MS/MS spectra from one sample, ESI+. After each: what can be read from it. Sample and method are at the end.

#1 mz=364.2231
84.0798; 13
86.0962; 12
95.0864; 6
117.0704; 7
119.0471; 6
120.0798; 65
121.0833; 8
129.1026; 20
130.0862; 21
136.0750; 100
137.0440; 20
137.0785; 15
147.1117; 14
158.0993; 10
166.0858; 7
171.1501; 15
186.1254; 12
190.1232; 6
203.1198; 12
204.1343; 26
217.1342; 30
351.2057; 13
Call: Likely formula C19H29N3O4 ([M+H]+, ion C19H30N3O4+). Estimated probability 0.94. Eluted at 3.3 min.
Peaks: 217.1342 C13H17N2O+; 204.1343 C8H18N3O3+; 190.1232 C12H16NO+; 166.0858 C9H12NO2+; 147.1117 C6H15N2O2+; 136.0750 C8H10NO+; 130.0862 C6H12NO2+; 129.1026 C6H13N2O+; 120.0798 C8H10N+; 117.0704 C9H9+; 95.0864 C7H11+; 86.0962 C5H12N+; 84.0798 C5H10N+

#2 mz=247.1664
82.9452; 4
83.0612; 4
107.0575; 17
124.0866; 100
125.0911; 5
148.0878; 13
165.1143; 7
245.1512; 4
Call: Composition C12H19N6+; not identified further. Another ion of the same compound would help confirm this. Estimated probability 0.94. Eluted at 12.1 min.
Peaks: 124.0866 C6H10N3+

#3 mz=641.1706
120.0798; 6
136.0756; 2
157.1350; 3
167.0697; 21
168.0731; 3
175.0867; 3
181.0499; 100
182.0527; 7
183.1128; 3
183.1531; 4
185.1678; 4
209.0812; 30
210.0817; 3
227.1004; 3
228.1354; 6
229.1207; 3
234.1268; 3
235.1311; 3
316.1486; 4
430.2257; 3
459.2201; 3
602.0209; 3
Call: Composition C28H33O17+; not identified further. Another ion of the same compound would help confirm this. Estimated probability 0.93. Eluted at 3.8 min.
Peaks: 209.0812 C11H13O4+; 181.0499 C9H9O4+; 167.0697 C9H11O3+

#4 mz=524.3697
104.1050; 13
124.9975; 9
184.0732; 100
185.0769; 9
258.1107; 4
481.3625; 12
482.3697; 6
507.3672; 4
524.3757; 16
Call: Composition C26H55NO7P+; not identified further. Class: Glycerophospholipids. Estimated probability 1.00. Eluted at 7.2 min.
Peaks: 524.3757 C26H55NO7P+ precursor; 184.0732 C5H15NO4P+

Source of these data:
Species: Acinonyx jubatus
Mass spectrometer: maXis
Preparation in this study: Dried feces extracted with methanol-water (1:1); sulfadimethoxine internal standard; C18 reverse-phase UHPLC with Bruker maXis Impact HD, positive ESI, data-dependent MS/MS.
Method: C18 positive ESI maXis
Material: feces
Health: healthy
Time: DAY 17
Project: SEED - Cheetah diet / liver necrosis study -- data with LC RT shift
